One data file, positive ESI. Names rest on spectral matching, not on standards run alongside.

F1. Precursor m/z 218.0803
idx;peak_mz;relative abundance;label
1;102.0419;79;
2;103.0558;78;
3;117.0547;234;
4;118.0650;116;C8H8N+
5;119.0777;67;
6;130.0659;151;C9H8N+ loss of C3H4O3
7;131.0697;66;
8;141.0495;59;
9;142.0877;58;
10;144.0809;62;C10H10N+ loss of C2H2O3
11;145.0218;56;
12;145.0524;289;C9H7NO+•
13;146.0592;346;C9H8NO+ loss of C3H4O2
14;147.0667;181;C9H9NO+•
15;148.0737;86;
16;168.9171;67;
17;174.0334;74;
18;174.0563;144;
19;175.0650;86;
20;176.0638;107;
21;177.0522;119;
22;188.0442;80;
23;190.0878;74;
24;201.0388;67;
25;203.0572;927;C11H9NO3+•
26;204.0603;143;
27;205.0733;1000;C11H11NO3+•
28;218.0800;292;C12H12NO3+ (precursor)
Assignment: Ion formula C12H12NO3+; adduct and structure open. Eluted at 136 s.

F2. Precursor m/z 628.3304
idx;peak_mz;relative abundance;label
1;127.0869;48;C6H11N2O+
2;136.0743;58;
3;155.0817;251;C7H11N2O2+
4;169.0967;48;C8H13N2O2+
5;186.1237;188;C8H16N3O2+
6;187.0709;113;
7;214.1174;77;C9H16N3O3+
8;235.1426;43;C13H19N2O2+
9;243.1336;177;
10;244.1343;70;
11;256.1312;101;
12;261.1463;62;
13;284.1244;474;
14;285.1260;65;
15;302.1353;84;
16;318.1644;93;
17;397.2106;49;
18;415.2193;1000;
19;416.2209;193;
Assignment: C27H46N7O10+; most likely C27H45N7O10 as [M+H]+. No structure assigned. Eluted at 201 s.
Ranked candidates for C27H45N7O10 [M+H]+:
- CCC(C)C(NC(=O)C(CCC(=O)O)NC(=O)CNC(=O)C1CCCN1C(=O)C(NC(=O)C(N)CC(N)=O)C(C)C)C(=O)O (in silico) 0.08
- CC(C)CC(NC(=O)C(CCC(=O)O)NC(=O)CNC(=O)C1CCCN1C(=O)C(NC(=O)C(N)CC(N)=O)C(C)C)C(=O)O (in silico) 0.03
- not listed 0.89

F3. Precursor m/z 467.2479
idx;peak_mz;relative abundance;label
1;101.0699;108;C4H9N2O+
2;120.0795;1000;C8H10N+
3;121.0832;102;
4;142.1210;139;
5;147.1123;97;C6H15N2O2+
6;152.1086;109;
7;159.0922;146;C10H11N2+
8;169.1341;101;C9H17N2O+
9;171.1122;169;C8H15N2O2+
10;176.1067;893;C11H14NO+
11;177.1081;185;
12;183.1462;185;
13;186.0921;219;C12H12NO+
14;187.1433;513;C9H19N2O2+
15;197.1274;258;C10H17N2O2+
16;201.1224;106;C9H17N2O3+
17;203.1159;113;
18;212.1019;132;C9H14N3O3+
19;215.1391;289;C10H19N2O3+
20;219.1337;337;C9H19N2O4+
21;221.1272;647;C12H17N2O2+
22;222.1303;150;
23;231.1126;517;C13H15N2O2+
24;232.1134;157;
25;249.1232;389;C13H17N2O3+
26;256.1330;108;C16H18NO2+
27;316.2062;102;
28;324.1737;154;C12H26N3O7+
Assignment: C22H35N4O7+; most likely C22H34N4O7 as [M+H]+. No structure assigned. Eluted at 204 s.
Ranked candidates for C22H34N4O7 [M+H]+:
- CC(C)CC(NC(=O)C(NC(=O)C(N)Cc1ccccc1)C(C)O)C(=O)NC(CO)C(=O)O (in silico) 0.16
- CCC(C)C(NC(=O)C(NC(=O)C(N)Cc1ccccc1)C(C)O)C(=O)NC(CO)C(=O)O (in silico) 0.07
- not listed 0.77

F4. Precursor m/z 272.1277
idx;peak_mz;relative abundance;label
1;76.9669;94;
2;107.0494;1000;C7H7O+
3;108.0545;181;
4;110.0258;116;
5;115.0523;148;
6;123.0428;251;C7H7O2+
7;137.0161;109;
8;143.0475;331;
9;145.0634;192;C10H9O+
10;146.0712;92;
11;149.0648;134;
12;161.0591;225;C10H9O2+
13;162.0619;109;
14;164.9986;106;
15;165.0676;131;
16;166.0830;89;
17;171.0345;126;
18;181.1017;94;C14H13+ loss of C2H5NO3
19;184.0752;90;C12H10NO+ loss of C4H8O2
20;189.1628;94;
21;194.0742;459;
22;209.0948;215;C15H13O+ loss of CH5NO2
23;220.1059;89;
24;232.0993;102;
25;237.0869;205;
26;238.1064;88;
27;248.8937;89;
28;255.0998;411;C16H15O3+ loss of NH3
Assignment: Ion formula C16H18NO3+; adduct and structure open. Class: Isoquinolines and derivatives. Eluted at 103 s.

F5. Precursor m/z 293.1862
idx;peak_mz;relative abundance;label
1;45.0067;42;
2;91.0546;65;C7H7+
3;110.0715;72;
4;115.9575;70;
5;116.0733;47;
6;117.1035;49;
7;119.0484;312;C8H7O+
8;121.9911;57;
9;127.9818;43;
10;130.1243;74;
11;132.1003;113;
12;136.0747;555;C8H10NO+
13;137.0602;43;C8H9O2+
14;137.0828;71;
15;141.0235;53;
16;147.0433;1000;C9H7O2+
17;148.0457;148;
18;151.0923;43;
19;155.9898;43;
20;157.0779;60;
21;182.0892;44;
22;192.9735;51;
23;204.1022;316;C12H14NO2+ loss of C4H11NO
24;205.1035;145;
25;207.0153;50;
26;226.0044;54;
27;241.0969;62;
28;247.0686;43;
Assignment: C16H25N2O3+; most likely C16H24N2O3 as [M+H]+. No structure assigned. Eluted at 140 s.

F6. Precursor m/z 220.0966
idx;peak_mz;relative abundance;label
1;117.0564;109;C8H7N+•
2;118.0641;77;C8H8N+
3;119.0752;67;
4;145.0519;165;
5;146.0594;152;C9H8NO+ loss of C3H6O2
6;147.0676;240;C9H9NO+•
7;148.0757;177;C9H10NO+ loss of C3H4O2
8;149.0812;43;
9;174.0553;81;
10;175.0618;167;C10H9NO2+•
11;176.0689;87;
12;177.0545;107;C10H9O3+ loss of C2H5N
13;188.0659;41;
14;203.0571;577;
15;204.0616;217;
16;205.0730;1000;C11H11NO3+•
17;206.0756;146;
18;218.0816;113;
19;220.0962;534;C12H14NO3+ (precursor)
Assignment: Formula C12H14NO3, ion [M]+. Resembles Cotarninium (c1c2c(c(OC)c3c1OCO3)C=[N+](C)CC2) but not peak for peak; possibly an isomer. Belongs to Organoheterocyclic compounds / Dihydroisoquinolines. Eluted at 122 s.

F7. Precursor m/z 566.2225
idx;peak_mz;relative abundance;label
1;97.0292;61;C5H5O2+
2;107.0491;185;C7H7O+
3;115.0381;36;C5H7O3+
4;123.0452;38;
5;127.0361;45;
6;145.0642;51;C10H9O+
7;161.0595;143;C10H9O2+
8;164.0706;51;C9H10NO2+
9;165.0771;43;
10;188.0690;56;C11H10NO2+
11;255.1007;716;C16H15O3+
12;256.1041;99;
13;272.1272;814;C16H18NO3+
14;273.1285;169;
15;314.1405;40;
16;416.1697;37;C22H26NO7+
17;434.1796;841;C22H28NO8+
18;435.1830;278;
19;436.1844;50;
20;476.1942;47;
21;566.2236;1000;C27H36NO12+ (precursor)
Assignment: C27H36NO12+; most likely C27H35NO12 as [M+H]+. No structure assigned. Class: Isoquinolines and derivatives. Eluted at 57 s.

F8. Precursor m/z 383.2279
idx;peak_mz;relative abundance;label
1;96.0463;79;
2;110.0700;133;C5H8N3+
3;127.0867;616;C6H11N2O+
4;137.0703;79;C7H9N2O+
5;148.1068;142;C5H14N3O2+
6;155.0806;1000;C7H11N2O2+
7;157.9843;79;
8;169.1325;410;C9H17N2O+
9;182.1160;134;
10;183.1457;165;
11;185.1636;98;C10H21N2O+
12;197.1280;113;C10H17N2O2+
13;207.1240;92;C10H15N4O+
14;208.0663;129;
15;223.1448;110;C12H19N2O2+
16;229.1554;948;C11H21N2O3+
17;230.1547;190;C15H20NO+
18;234.0778;81;
19;247.1436;143;C14H19N2O2+
20;252.1326;79;C12H18N3O3+
21;253.1418;91;C14H21O4+
22;268.0939;81;C11H14N3O5+
23;268.1664;80;
24;270.1485;112;C17H20NO2+
25;283.1237;96;
26;286.1756;439;C13H24N3O4+ loss of C5H7NO
27;331.2207;102;
28;334.8167;80;
Assignment: C18H31N4O5+; most likely C18H30N4O5 as [M+H]+. No structure assigned. Class: Polypeptides. Eluted at 145 s.
Ranked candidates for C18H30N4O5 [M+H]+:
- CCC(C)C(NC(=O)C1CCCN1C(=O)CNC(=O)C1CCCN1)C(=O)O (in silico) 0.10
- CC(C)CC(NC(=O)C1CCCN1C(=O)CNC(=O)C1CCCN1)C(=O)O (in silico) 0.08
- not listed 0.82

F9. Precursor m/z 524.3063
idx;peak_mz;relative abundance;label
1;98.0599;57;C5H8NO+
2;110.0699;47;C5H8N3+
3;116.0726;59;
4;126.0541;58;C6H8NO2+
5;147.0780;44;
6;169.0963;43;C8H13N2O2+
7;183.1486;209;C10H19N2O+
8;195.1152;71;C15H15+
9;199.1057;53;
10;208.1148;47;
11;211.1430;165;C11H19N2O2+
12;213.1222;42;C10H17N2O3+
13;217.1180;515;C9H17N2O4+
14;218.1178;74;C13H16NO2+
15;234.1171;44;
16;239.1462;44;
17;255.1425;69;C10H23O7+
18;272.1700;65;C11H22N5O3+
19;280.2069;41;C20H26N+
20;296.1591;60;C14H22N3O4+
21;314.1696;1000;C14H24N3O5+
22;315.1741;208;
23;345.1877;45;
24;385.2509;46;
25;524.3038;41;C25H42N5O7+ (precursor)
Assignment: C25H42N5O7+; most likely C25H41N5O7 as [M+H]+. No structure assigned. Class: Polypeptides. Eluted at 165 s.
Ranked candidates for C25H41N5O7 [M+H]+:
- CCC(C)C(NC(=O)C1CCCN1)C(=O)N1CCCC1C(=O)N1CCCC1C(=O)NC(C(=O)O)C(C)O (in silico) 0.16
- CC(C)CC(NC(=O)C1CCCN1)C(=O)N1CCCC1C(=O)N1CCCC1C(=O)NC(C(=O)O)C(C)O (in silico) 0.08
- not listed 0.76

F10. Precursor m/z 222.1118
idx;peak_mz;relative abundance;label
1;105.0694;117;C8H9+
2;107.0473;111;
3;118.0663;121;
4;121.0625;226;
5;123.0809;85;
6;133.0625;170;
7;135.0605;93;
8;135.0783;254;
9;148.0738;163;
10;149.0654;88;
11;150.0900;91;
12;160.0716;122;
13;164.0459;147;C9H8O3+•
14;164.0738;120;
15;164.1056;163;C10H14NO+ loss of C2H2O2
16;165.0541;139;C9H9O3+ loss of C3H7N
17;165.1086;88;
18;176.0679;101;
19;179.0690;1000;C10H11O3+ loss of C2H5N
20;180.0681;144;
21;191.0689;137;C11H11O3+ loss of CH5N
22;191.0931;107;C11H13NO2+•
23;192.1024;99;C11H14NO2+ loss of CH2O
24;193.0851;344;C11H13O3+ loss of CH3N
25;205.0732;352;
26;207.0893;95;
27;220.0964;125;
28;222.1096;331;C12H16NO3+ (precursor)
Assignment: [M+H]+ of C12H15NO3. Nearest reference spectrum hydrocotarnine, COc1c2c(cc3c1OCO3)CCN(C)C2; the fit is partial, so an isomer is as likely. Belongs to Organoheterocyclic compounds / Tetrahydroisoquinolines. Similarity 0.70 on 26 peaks. Eluted at 141 s.

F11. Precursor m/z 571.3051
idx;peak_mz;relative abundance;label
1;102.0552;48;C4H8NO2+
2;129.0661;44;C5H9N2O2+
3;129.0999;41;
4;133.0617;109;
5;169.1327;54;C9H17N2O+
6;170.1380;51;
7;181.0961;44;C9H13N2O2+
8;197.1326;67;C15H17+
9;212.0999;60;
10;213.0851;100;
11;213.1226;104;C10H17N2O3+
12;215.1373;384;
13;216.1378;65;
14;230.1121;1000;C9H16N3O4+
15;231.0974;136;
16;231.1165;138;
17;232.1092;56;
18;234.1292;60;
19;243.1309;198;C6H19N4O6+
20;314.1654;43;
21;323.1930;153;C12H27N4O6+
22;324.1985;47;
23;329.1758;79;
24;342.2038;56;
25;371.2140;56;C13H31N4O8+
26;389.2224;60;C13H33N4O9+
27;446.7067;42;
Assignment: C25H43N6O9+; most likely C25H42N6O9 as [M+H]+. No structure assigned. Class: Polypeptides. Eluted at 156 s.
Ranked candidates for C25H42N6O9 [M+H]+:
- CCC(C)C(NC(=O)C(N)CCC(=O)O)C(=O)NC(C(=O)N1CCCC1C(=O)NC(CC(N)=O)C(=O)O)C(C)C 0.49
- not listed 0.51

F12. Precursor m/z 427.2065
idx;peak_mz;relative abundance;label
1;120.0803;486;C8H10N+
2;130.0643;139;C9H8N+
3;132.0805;105;C9H10N+
4;143.0858;100;C11H11+
5;144.0849;131;
6;171.0802;223;C12H11O+
7;183.1514;99;
8;196.0958;188;C10H14NO3+
9;198.0907;454;C13H12NO+
10;199.0923;95;
11;202.0851;180;C12H12NO2+
12;210.0921;111;C14H12NO+
13;211.1469;97;C16H19+
14;217.1172;176;C9H17N2O4+
15;228.1010;296;C14H14NO2+
16;230.1169;209;C14H16NO2+
17;244.1200;103;C14H16N2O2+•
18;246.1125;282;C14H16NO3+
19;264.1233;504;C14H18NO4+
20;265.1220;110;C18H17O2+
21;265.1531;146;C14H21N2O3+
22;297.1575;182;C18H21N2O2+
23;314.1689;162;
24;343.1656;1000;C19H23N2O4+ loss of CH8O4
25;344.1677;318;
26;373.1728;159;
27;391.1854;317;C20H27N2O6+ loss of 2 H2O
28;392.1861;211;
Assignment: C20H31N2O8+; most likely C20H30N2O8 as [M+H]+. No structure assigned. Class: Carboxylic acids and derivatives. Eluted at 104 s.
Ranked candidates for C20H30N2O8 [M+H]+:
- CC(C)C(NC(=O)C(Cc1ccccc1)NCC(=O)C(O)C(O)C(O)CO)C(=O)O (in silico) 0.13
- not listed 0.87

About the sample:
The study covers: Homo sapiens, Rattus norvegicus
MS platform: maXis
Preparation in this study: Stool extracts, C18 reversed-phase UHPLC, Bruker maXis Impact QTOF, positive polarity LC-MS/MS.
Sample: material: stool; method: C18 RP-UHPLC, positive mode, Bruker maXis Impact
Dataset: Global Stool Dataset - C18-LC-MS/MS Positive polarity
